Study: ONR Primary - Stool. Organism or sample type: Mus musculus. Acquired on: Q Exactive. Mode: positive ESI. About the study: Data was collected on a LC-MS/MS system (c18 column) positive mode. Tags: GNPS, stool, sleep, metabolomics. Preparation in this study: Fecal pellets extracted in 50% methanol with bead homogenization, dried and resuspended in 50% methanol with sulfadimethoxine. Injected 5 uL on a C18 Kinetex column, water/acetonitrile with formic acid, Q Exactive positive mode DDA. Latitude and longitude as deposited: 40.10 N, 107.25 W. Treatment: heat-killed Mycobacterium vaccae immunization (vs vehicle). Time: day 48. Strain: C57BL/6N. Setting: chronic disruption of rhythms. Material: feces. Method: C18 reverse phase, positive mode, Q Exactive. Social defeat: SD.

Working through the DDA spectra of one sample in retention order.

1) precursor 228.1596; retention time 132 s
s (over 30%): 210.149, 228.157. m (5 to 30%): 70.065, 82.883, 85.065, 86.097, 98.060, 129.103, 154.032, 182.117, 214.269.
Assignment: No annotation.

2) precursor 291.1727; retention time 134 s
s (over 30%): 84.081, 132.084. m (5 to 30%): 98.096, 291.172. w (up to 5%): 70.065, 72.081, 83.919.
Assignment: C13H27N2O3S+; most likely C13H26N2O3S as [M+H]+. No structure assigned. Class: Carboxylic acids and derivatives. Confidence 0.99.
Fragment ions: 84.081 C5H10N+ | 98.096 C6H12N+ | 132.084 C6H14NS+ | 291.172 C13H27N2O3S+ (precursor)

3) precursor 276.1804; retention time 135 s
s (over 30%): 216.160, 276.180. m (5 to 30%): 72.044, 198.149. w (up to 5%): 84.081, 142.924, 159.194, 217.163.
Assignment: C13H26NO5+; most likely C13H25NO5 as [M+H]+. No structure assigned. Confidence 0.96.
Fragment ions: 72.044 C3H6NO+ | 198.149 C11H20NO2+ (loss of C2H6O3) | 216.160 C11H22NO3+ (loss of C2H4O2) | 276.180 C13H26NO5+ (precursor)

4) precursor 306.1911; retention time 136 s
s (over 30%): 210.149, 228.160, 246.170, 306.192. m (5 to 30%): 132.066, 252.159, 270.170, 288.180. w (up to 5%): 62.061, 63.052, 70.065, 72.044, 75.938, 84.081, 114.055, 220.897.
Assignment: C14H28NO6+; most likely C14H27NO6 as [M+H]+. No structure assigned. Confidence 0.99.
Fragment ions: 62.061 C2H8NO+ | 70.065 C4H8N+ | 72.044 C3H6NO+ | 84.081 C5H10N+ | 114.055 C5H8NO2+ | 132.066 C5H10NO3+ | 210.149 C12H20NO2+ (loss of C2H8O4) | 228.160 C12H22NO3+ (loss of C2H6O3) | 246.170 C12H24NO4+ (loss of C2H4O2) | 252.159 C14H22NO3+ (loss of 3 H2O) | 270.170 C14H24NO4+ (loss of 2 H2O) | 288.180 C14H26NO5+ (loss of H2O) | 306.192 C14H28NO6+ (precursor)

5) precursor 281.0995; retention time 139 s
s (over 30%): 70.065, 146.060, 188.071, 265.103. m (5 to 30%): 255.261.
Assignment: No annotation.

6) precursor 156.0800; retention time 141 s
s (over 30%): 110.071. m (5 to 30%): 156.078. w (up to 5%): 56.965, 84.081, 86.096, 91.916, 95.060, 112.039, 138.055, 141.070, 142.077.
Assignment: No annotation.

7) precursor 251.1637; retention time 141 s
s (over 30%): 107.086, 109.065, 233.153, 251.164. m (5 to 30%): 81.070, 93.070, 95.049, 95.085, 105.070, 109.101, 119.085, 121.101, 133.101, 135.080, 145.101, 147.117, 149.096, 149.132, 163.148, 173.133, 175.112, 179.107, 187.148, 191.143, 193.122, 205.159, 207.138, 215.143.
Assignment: The ion is C15H23O3+. Confidence 1.00.
Fragment ions: 81.070 C6H9+ | 93.070 C7H9+ | 95.049 C6H7O+ | 95.085 C7H11+ | 105.070 C8H9+ | 107.086 C8H11+ | 109.065 C7H9O+ | 109.101 C8H13+ | 119.085 C9H11+ | 121.101 C9H13+ | 133.101 C10H13+ | 135.080 C9H11O+ | 145.101 C11H13+ | 147.117 C11H15+ | 149.096 C10H13O+ | 149.132 C11H17+ | 163.148 C12H19+ (loss of C3H4O3) | 173.133 C13H17+ (loss of C2H6O3) | 175.112 C12H15O+ (loss of C3H8O2) | 179.107 C11H15O2+ (loss of C4H8O) | 187.148 C14H19+ (loss of CH2O2 + H2O) | 191.143 C13H19O+ (loss of C2H4O2) | 193.122 C12H17O2+ (loss of C3H6O) | 205.159 C14H21O+ (loss of CH2O2) | 207.138 C13H19O2+ (loss of C2H4O) | 215.143 C15H19O+ (loss of 2 H2O) | 233.153 C15H21O2+ (loss of H2O) | 251.164 C15H23O3+ (precursor)

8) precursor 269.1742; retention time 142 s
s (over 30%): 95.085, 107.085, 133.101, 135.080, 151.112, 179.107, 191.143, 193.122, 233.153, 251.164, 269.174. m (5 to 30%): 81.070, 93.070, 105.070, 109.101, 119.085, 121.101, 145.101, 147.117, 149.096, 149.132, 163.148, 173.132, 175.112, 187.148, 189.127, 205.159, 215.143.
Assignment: C15H25O4+; most likely C15H24O4 as [M+H]+. No structure assigned. Confidence 0.89.
Fragment ions: 81.070 C6H9+ | 93.070 C7H9+ | 95.085 C7H11+ | 105.070 C8H9+ | 107.085 C8H11+ | 109.101 C8H13+ | 119.085 C9H11+ | 121.101 C9H13+ | 133.101 C10H13+ | 135.080 C9H11O+ | 145.101 C11H13+ | 147.117 C11H15+ | 149.096 C10H13O+ | 149.132 C11H17+ | 151.112 C10H15O+ | 163.148 C12H19+ | 173.132 C13H17+ (loss of C2H8O4) | 175.112 C12H15O+ (loss of C3H10O3) | 179.107 C11H15O2+ (loss of C4H10O2) | 187.148 C14H19+ (loss of CH6O4) | 189.127 C13H17O+ (loss of C2H8O3) | 191.143 C13H19O+ (loss of C2H6O3) | 193.122 C12H17O2+ (loss of C3H8O2) | 205.159 C14H21O+ (loss of CH2O2 + H2O) | 215.143 C15H19O+ (loss of 3 H2O) | 233.153 C15H21O2+ (loss of 2 H2O) | 251.164 C15H23O3+ (loss of H2O) | 269.174 C15H25O4+ (precursor)
Chance of each structure for C15H24O4 [M+H]+: Deoxydihydro-artemisinin, CC1CCC2C(C)C(O)OC3OC4(C)CCC1C32O4: 10% | CC1CCC2C(C)COC3OC4(C)CCC1C32OO4: 3% | other: 87%

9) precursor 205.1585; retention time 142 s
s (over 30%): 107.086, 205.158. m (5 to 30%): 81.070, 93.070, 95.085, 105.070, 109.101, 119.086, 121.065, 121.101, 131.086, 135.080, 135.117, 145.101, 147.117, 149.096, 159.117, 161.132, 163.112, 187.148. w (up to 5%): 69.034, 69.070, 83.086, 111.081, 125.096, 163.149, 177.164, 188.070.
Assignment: The ion is C14H21O+. Confidence 1.00.
Fragment ions: 69.034 C4H5O+ | 69.070 C5H9+ | 81.070 C6H9+ | 83.086 C6H11+ | 93.070 C7H9+ | 95.085 C7H11+ | 105.070 C8H9+ | 107.086 C8H11+ (loss of C6H10O) | 109.101 C8H13+ (loss of C6H8O) | 111.081 C7H11O+ (loss of C7H10) | 119.086 C9H11+ (loss of C5H10O) | 121.065 C8H9O+ (loss of C6H12) | 121.101 C9H13+ (loss of C5H8O) | 125.096 C8H13O+ (loss of C6H8) | 131.086 C10H11+ (loss of C4H10O) | 135.080 C9H11O+ (loss of C5H10) | 135.117 C10H15+ (loss of C4H6O) | 145.101 C11H13+ (loss of C3H8O) | 147.117 C11H15+ (loss of C3H6O) | 149.096 C10H13O+ (loss of C4H8) | 159.117 C12H15+ (loss of C2H6O) | 161.132 C12H17+ (loss of C2H4O) | 163.112 C11H15O+ (loss of C3H6) | 163.149 C12H19+ (loss of C2H2O) | 177.164 C13H21+ (loss of CO) | 187.148 C14H19+ (loss of H2O) | 205.158 C14H21O+ (precursor)

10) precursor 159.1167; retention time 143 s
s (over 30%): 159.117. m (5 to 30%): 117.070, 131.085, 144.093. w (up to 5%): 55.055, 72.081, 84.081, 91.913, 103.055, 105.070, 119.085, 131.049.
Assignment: Precursor ion composition C12H15+; no structure assigned.
Fragment ions: 55.055 C4H7+ | 103.055 C8H7+ (loss of C4H8) | 105.070 C8H9+ (loss of C4H6) | 117.070 C9H9+ (loss of C3H6) | 119.085 C9H11+ (loss of C3H4) | 131.085 C10H11+ (loss of C2H4) | 144.093 C11H12+• | 159.117 C12H15+ (precursor)

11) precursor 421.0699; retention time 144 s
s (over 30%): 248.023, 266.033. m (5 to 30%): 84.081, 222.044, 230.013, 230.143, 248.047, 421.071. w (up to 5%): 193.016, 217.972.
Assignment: Not annotated.

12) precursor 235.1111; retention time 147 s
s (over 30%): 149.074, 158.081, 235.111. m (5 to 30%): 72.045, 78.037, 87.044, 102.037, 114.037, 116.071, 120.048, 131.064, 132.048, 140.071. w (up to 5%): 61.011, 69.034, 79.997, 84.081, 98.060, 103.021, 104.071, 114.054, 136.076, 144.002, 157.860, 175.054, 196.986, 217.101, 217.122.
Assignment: C9H19N2O3S+; most likely C9H18N2O3S as [M+H]+. No structure assigned. Confidence 0.95.
Fragment ions: 72.045 C3H6NO+ | 78.037 C2H8NS+ | 87.044 C4H7O2+ | 102.037 C4H8NS+ | 114.037 C5H8NS+ | 116.071 C5H10NO2+ | 120.048 C4H10NOS+ | 131.064 C5H11N2S+ | 132.048 C5H10NOS+ | 140.071 C7H10NO2+ (loss of C2H9NOS) | 149.074 C5H13N2OS+ (loss of C4H6O2) | 158.081 C7H12NO3+ (loss of C2H7NS) | 235.111 C9H19N2O3S+ (precursor)
Chance of each structure for C9H18N2O3S [M+H]+: CC(O)CC(=O)NCCC(=O)NCCS (in silico): 13% | other: 87%

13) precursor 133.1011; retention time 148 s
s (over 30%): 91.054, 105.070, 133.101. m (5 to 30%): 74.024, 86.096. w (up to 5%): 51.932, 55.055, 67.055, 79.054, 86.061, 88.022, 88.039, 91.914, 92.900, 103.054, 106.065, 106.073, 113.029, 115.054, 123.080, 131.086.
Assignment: The ion is C10H13+. Confidence 1.00.
Fragment ions: 91.054 C7H7+ (loss of C3H6) | 105.070 C8H9+ (loss of C2H4) | 133.101 C10H13+ (precursor)

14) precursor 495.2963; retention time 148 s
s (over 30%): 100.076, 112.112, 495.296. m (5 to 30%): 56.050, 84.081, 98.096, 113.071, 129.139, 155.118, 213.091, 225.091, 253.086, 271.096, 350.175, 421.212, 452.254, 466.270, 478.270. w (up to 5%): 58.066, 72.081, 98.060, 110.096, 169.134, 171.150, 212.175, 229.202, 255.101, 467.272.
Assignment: C28H39N4O4+; most likely C28H38N4O4 as [M+H]+. No structure assigned. Class: Macrolactams. Confidence 0.99.
Fragment ions: 56.050 C3H6N+ | 58.066 C3H8N+ | 72.081 C4H10N+ | 84.081 C5H10N+ | 98.060 C5H8NO+ | 98.096 C6H12N+ | 100.076 C5H10NO+ | 110.096 C7H12N+ | 112.112 C7H14N+ | 113.071 C5H9N2O+ | 129.139 C7H17N2+ | 155.118 C8H15N2O+ | 169.134 C9H17N2O+ | 171.150 C9H19N2O+ | 212.175 C11H22N3O+ | 213.091 C14H13O2+ | 225.091 C15H13O2+ | 229.202 C11H25N4O+ | 253.086 C16H13O3+ | 255.101 C16H15O3+ | 271.096 C16H15O4+ | 350.175 C22H24NO3+ | 421.212 C25H29N2O4+ (loss of C3H10N2) | 452.254 C26H34N3O4+ (loss of C2H5N) | 466.270 C27H36N3O4+ (loss of CH3N) | 478.270 C28H36N3O4+ (loss of NH3) | 495.296 C28H39N4O4+ (precursor)
Chance of each structure for C28H38N4O4 [M+H]+: O=C1CC2NCCCNCCCCN(CCCN1)C(=O)CCc1ccc(O)c(c1)Oc1ccc2cc1 (in silico): 18% | other: 82%

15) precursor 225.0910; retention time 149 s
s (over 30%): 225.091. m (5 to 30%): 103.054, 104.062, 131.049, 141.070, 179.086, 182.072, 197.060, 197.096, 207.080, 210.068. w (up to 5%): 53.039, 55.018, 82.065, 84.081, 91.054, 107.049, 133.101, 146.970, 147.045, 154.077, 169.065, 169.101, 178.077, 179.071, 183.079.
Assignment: The ion is C15H13O2+. Confidence 1.00.
Fragment ions: 53.039 C4H5+ | 55.018 C3H3O+ | 91.054 C7H7+ | 103.054 C8H7+ | 104.062 C8H8+• | 107.049 C7H7O+ | 131.049 C9H7O+ (loss of C6H6O) | 141.070 C11H9+ (loss of C4H4O2) | 147.045 C9H7O2+ (loss of C6H6) | 154.077 C12H10+• | 169.065 C12H9O+ (loss of C3H4O) | 169.101 C13H13+ (loss of C2O2) | 178.077 C14H10+• | 179.086 C14H11+ (loss of CH2O2) | 182.072 C13H10O+• | 197.060 C13H9O2+ (loss of C2H4) | 197.096 C14H13O+ (loss of CO) | 207.080 C15H11O+ (loss of H2O) | 210.068 C14H10O2+• | 225.091 C15H13O2+ (precursor)

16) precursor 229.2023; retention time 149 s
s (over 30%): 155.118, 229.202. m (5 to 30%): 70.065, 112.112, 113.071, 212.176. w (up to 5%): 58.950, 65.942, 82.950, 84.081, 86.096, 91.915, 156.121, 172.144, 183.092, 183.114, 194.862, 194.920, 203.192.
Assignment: C11H25N4O+; most likely C11H24N4O as [M+H]+. No structure assigned. Confidence 0.92.
Fragment ions: 70.065 C4H8N+ | 112.112 C7H14N+ | 113.071 C5H9N2O+ | 155.118 C8H15N2O+ (loss of C3H10N2) | 212.176 C11H22N3O+ (loss of NH3) | 229.202 C11H25N4O+ (precursor)
Chance of each structure for C11H24N4O [M+H]+: NCCCNCCCCN1CCCNC1=O (in silico): 15% | N-(3-aminopropyl)-N'-(3-isocyanatopropyl)butane-1,4-diamine, NCCCNCCCCNCCCN=C=O: 3% | other: 82%

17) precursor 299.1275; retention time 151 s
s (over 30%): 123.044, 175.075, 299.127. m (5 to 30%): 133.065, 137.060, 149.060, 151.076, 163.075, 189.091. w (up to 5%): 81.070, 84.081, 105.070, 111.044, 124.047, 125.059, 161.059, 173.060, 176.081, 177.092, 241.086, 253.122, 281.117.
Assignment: The ion is C18H19O4+. Confidence 1.00.
Fragment ions: 123.044 C7H7O2+ | 125.059 C7H9O2+ | 133.065 C9H9O+ | 137.060 C8H9O2+ | 149.060 C9H9O2+ | 151.076 C9H11O2+ | 161.059 C10H9O2+ | 163.075 C10H11O2+ | 175.075 C11H11O2+ | 189.091 C12H13O2+ | 299.127 C18H19O4+ (precursor)

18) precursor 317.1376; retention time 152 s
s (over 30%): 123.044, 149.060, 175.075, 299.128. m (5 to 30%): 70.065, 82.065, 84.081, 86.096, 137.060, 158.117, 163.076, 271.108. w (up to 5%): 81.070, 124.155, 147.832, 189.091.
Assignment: The ion is C18H21O5+. Confidence 1.00.
Fragment ions: 81.070 C6H9+ | 123.044 C7H7O2+ | 137.060 C8H9O2+ | 149.060 C9H9O2+ | 163.076 C10H11O2+ | 175.075 C11H11O2+ | 189.091 C12H13O2+ | 299.128 C18H19O4+ (loss of H2O)

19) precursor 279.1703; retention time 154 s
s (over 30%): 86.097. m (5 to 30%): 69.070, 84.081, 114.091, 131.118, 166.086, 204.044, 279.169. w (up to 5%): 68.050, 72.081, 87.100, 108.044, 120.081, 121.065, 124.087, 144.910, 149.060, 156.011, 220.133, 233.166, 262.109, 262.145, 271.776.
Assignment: C15H23N2O3+; most likely C15H22N2O3 as [M+H]+. No structure assigned. Class: Carboxylic acids and derivatives. Confidence 0.96.
Fragment ions: 69.070 C5H9+ | 72.081 C4H10N+ | 84.081 C5H10N+ | 86.097 C5H12N+ | 108.044 C6H6NO+ | 114.091 C6H12NO+ | 120.081 C8H10N+ | 131.118 C6H15N2O+ | 166.086 C9H12NO2+ | 279.169 C15H23N2O3+ (precursor)
Chance of each structure for C15H22N2O3 [M+H]+: H-Ile-Phe, CCC(C)C(N)C(=O)NC(Cc1ccccc1)C(=O)O: 16% | H-Leu-Phe-OH, CC(C)CC(N)C(=O)NC(Cc1ccccc1)C(=O)O: 12% | other: 72%

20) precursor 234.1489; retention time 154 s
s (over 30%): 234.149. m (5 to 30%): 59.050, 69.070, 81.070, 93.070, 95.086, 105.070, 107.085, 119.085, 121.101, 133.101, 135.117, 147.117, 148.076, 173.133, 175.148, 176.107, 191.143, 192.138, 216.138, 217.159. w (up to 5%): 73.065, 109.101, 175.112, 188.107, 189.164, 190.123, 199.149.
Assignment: Tentative composition C14H20NO2+. Confidence 0.82.
Fragment ions: 59.050 C3H7O+ | 69.070 C5H9+ | 73.065 C4H9O+ | 81.070 C6H9+ | 93.070 C7H9+ | 95.086 C7H11+ | 105.070 C8H9+ | 107.085 C8H11+ | 109.101 C8H13+ | 119.085 C9H11+ | 121.101 C9H13+ | 133.101 C10H13+ | 135.117 C10H15+ (loss of C4H5NO2) | 147.117 C11H15+ (loss of C3H5NO2) | 148.076 C9H10NO+ (loss of C5H10O) | 173.133 C13H17+ (loss of CH3NO2) | 175.112 C12H15O+ (loss of C2H5NO) | 175.148 C13H19+ (loss of CHNO2) | 176.107 C11H14NO+ (loss of C3H6O) | 188.107 C12H14NO+ (loss of C2H6O) | 190.123 C12H16NO+ (loss of C2H4O) | 191.143 C13H19O+ (loss of HNCO) | 192.138 C12H18NO+ (loss of C2H2O) | 216.138 C14H18NO+ (loss of H2O) | 234.149 C14H20NO2+ (precursor)

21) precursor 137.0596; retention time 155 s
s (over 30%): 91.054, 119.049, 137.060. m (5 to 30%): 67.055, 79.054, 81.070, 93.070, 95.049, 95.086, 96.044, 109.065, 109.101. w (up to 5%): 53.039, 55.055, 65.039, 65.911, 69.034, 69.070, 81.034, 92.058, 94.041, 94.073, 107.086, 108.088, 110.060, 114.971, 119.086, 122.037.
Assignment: The ion is C8H9O2+. Confidence 1.00. Co-elutes with 18, which gives this ion as a fragment: possibly formed in the source.
Fragment ions: 67.055 C5H7+ (loss of C3H2O2) | 79.054 C6H7+ (loss of C2H2O2) | 81.070 C6H9+ (loss of C2O2) | 91.054 C7H7+ (loss of CH2O2) | 93.070 C7H9+ (loss of CO2) | 95.049 C6H7O+ (loss of C2H2O) | 109.065 C7H9O+ (loss of CO) | 119.049 C8H7O+ (loss of H2O) | 137.060 C8H9O2+ (precursor)

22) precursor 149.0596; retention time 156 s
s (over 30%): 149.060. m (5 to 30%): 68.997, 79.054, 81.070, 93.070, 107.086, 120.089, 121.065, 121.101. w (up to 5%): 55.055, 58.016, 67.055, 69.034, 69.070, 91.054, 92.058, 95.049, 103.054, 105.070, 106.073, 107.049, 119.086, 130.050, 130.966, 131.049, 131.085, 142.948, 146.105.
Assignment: The ion is C9H9O2+. Confidence 1.00.
Fragment ions: 67.055 C5H7+ (loss of C4H2O2) | 68.997 C3HO2+ (loss of C6H8) | 69.034 C4H5O+ (loss of C5H4O) | 79.054 C6H7+ (loss of C3H2O2) | 91.054 C7H7+ (loss of C2H2O2) | 93.070 C7H9+ (loss of C2O2) | 95.049 C6H7O+ (loss of C3H2O) | 103.054 C8H7+ (loss of CH2O2) | 105.070 C8H9+ (loss of CO2) | 107.049 C7H7O+ (loss of C2H2O) | 121.065 C8H9O+ (loss of CO) | 131.049 C9H7O+ (loss of H2O) | 149.060 C9H9O2+ (precursor)
